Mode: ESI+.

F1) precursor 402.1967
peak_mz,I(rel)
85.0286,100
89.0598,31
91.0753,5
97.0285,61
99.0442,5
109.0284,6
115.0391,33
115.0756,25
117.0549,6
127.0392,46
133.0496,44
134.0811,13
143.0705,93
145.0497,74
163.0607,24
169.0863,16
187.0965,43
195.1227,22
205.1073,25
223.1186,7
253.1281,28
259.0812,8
Ion C15H32NO11+, likely [M+NH4]+ of C15H28O11; structure open. Eluted at 31 s.
Peak formulas, by exact mass: 253.1281 C10H21O7+ | 223.1186 C9H19O6+ | 205.1073 C9H17O5+ | 195.1227 C8H19O5+ | 187.0965 C9H15O4+ | 169.0863 C9H13O3+ | 163.0607 C6H11O5+ | 145.0497 C6H9O4+ | 143.0705 C7H11O3+ | 133.0496 C5H9O4+ | 127.0392 C6H7O3+ | 117.0549 C5H9O3+ | 115.0756 C6H11O2+ | 115.0391 C5H7O3+ | 109.0284 C6H5O2+ | 99.0442 C5H7O2+ | 97.0285 C5H5O2+ | 91.0753 C4H11O2+ | 89.0598 C4H9O2+ | 85.0286 C4H5O2+

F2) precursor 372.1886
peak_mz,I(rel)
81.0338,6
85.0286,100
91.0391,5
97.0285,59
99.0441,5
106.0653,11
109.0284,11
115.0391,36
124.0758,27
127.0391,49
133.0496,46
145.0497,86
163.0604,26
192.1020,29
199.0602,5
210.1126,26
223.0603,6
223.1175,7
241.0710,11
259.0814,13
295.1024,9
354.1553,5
Ion formula C14H30NO10+; adduct and structure open. Class: Organooxygen compounds. Eluted at 34 s.
Peak formulas, by exact mass: 295.1024 C11H19O9+ loss of C3H11NO | 259.0814 C11H15O7+ | 241.0710 C11H13O6+ | 223.1175 C9H19O6+ | 210.1126 C11H16NO3+ | 199.0602 C9H11O5+ | 192.1020 C11H14NO2+ | 163.0604 C6H11O5+ | 145.0497 C6H9O4+ | 133.0496 C5H9O4+ | 127.0391 C6H7O3+ | 115.0391 C5H7O3+ | 109.0284 C6H5O2+ | 99.0441 C5H7O2+ | 97.0285 C5H5O2+ | 91.0391 C3H7O3+ | 85.0286 C4H5O2+ | 81.0338 C5H5O+

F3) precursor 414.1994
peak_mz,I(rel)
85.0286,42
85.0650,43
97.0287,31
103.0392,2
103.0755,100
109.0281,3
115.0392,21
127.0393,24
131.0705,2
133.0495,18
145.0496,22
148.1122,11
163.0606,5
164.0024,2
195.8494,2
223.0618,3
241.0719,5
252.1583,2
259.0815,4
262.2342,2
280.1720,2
Ion C16H32NO11+, likely [M+NH4]+ of C16H28O11; structure open. Eluted at 34 s.
Possible structures for C16H28O11 [M+NH4]+ (probability): CC(=O)CC(C)OC1OC(COC2OCC(O)C(O)C2O)C(O)C(O)C1O (in silico), p=13% | CCC(C)C(=O)OC1OC(COC2OCC(O)C(O)C2O)C(O)C(O)C1O, p=5% | none of these, p=82%
Peak formulas, by exact mass: 163.0606 C6H11O5+ | 145.0496 C6H9O4+ | 133.0495 C5H9O4+ | 127.0393 C6H7O3+ | 115.0392 C5H7O3+ | 103.0755 C5H11O2+ | 97.0287 C5H5O2+ | 85.0650 C5H9O+ | 85.0286 C4H5O2+

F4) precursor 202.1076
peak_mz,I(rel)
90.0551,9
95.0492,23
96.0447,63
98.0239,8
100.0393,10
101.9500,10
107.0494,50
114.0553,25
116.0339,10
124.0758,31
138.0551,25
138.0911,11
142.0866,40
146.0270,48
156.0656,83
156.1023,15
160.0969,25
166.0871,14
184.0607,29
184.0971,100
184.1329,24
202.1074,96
Ion formula C9H16NO4+; adduct and structure open. Eluted at 35 s.
Peak formulas, by exact mass: 202.1074 C9H16NO4+ precursor | 184.0971 C9H14NO3+ loss of H2O | 166.0871 C9H12NO2+ loss of 2 H2O | 160.0969 C7H14NO3+ loss of C2H2O | 156.1023 C8H14NO2+ loss of CH2O2 | 156.0656 C7H10NO3+ loss of C2H6O | 142.0866 C7H12NO2+ loss of C2H4O2 | 138.0911 C8H12NO+ loss of CH2O2 + H2O | 138.0551 C7H8NO2+ loss of C2H8O2 | 124.0758 C7H10NO+ loss of C2H6O3 | 116.0339 C4H6NO3+ loss of C5H10O | 114.0553 C5H8NO2+ loss of C4H8O2 | 107.0494 C7H7O+ loss of C2H9NO3 | 100.0393 C4H6NO2+ | 98.0239 C4H4NO2+ | 96.0447 C5H6NO+ | 95.0492 C6H7O+ | 90.0551 C3H8NO2+

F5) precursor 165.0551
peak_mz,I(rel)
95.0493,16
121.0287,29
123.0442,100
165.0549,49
Ion formula C9H9O3+; adduct and structure open. Eluted at 39 s.
Peak formulas, by exact mass: 165.0549 C9H9O3+ precursor | 123.0442 C7H7O2+ loss of C2H2O | 121.0287 C7H5O2+ loss of C2H4O | 95.0493 C6H7O+ loss of C3H2O2

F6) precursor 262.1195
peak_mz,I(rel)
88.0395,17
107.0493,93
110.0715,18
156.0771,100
Ion C13H16N3O3+, likely [M+H]+ of C13H15N3O3; structure open. Class: Carboxylic acids and derivatives. Eluted at 64 s.
Peak formulas, by exact mass: 156.0771 C6H10N3O2+ | 110.0715 C5H8N3+ | 107.0493 C7H7O+ | 88.0395 C3H6NO2+

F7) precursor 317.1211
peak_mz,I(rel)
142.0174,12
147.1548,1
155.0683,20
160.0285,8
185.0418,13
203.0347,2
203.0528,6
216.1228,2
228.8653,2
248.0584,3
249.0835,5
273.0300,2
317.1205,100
Ion C12H22NaO8+, likely [M+Na]+ of C12H22O8; structure open. Eluted at 88 s.
Peak formulas, by exact mass: 317.1205 C12H22NaO8+ precursor | 203.0528 C6H12NaO6+ | 185.0418 C6H10NaO5+ | 155.0683 C6H12NaO3+

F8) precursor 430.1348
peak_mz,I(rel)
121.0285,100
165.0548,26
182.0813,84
Formula only (level 4): ion C18H24NO11+; adduct uncertain. Eluted at 90 s.
Peak formulas, by exact mass: 182.0813 C9H12NO3+ | 165.0548 C9H9O3+ | 121.0285 C7H5O2+

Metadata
Organism: Cucumis melo
Instrument: Q Exactive
Material: root
Treatment: Pseudomonas 1606
Study: bacterized plants
Tags: Bacterized plants
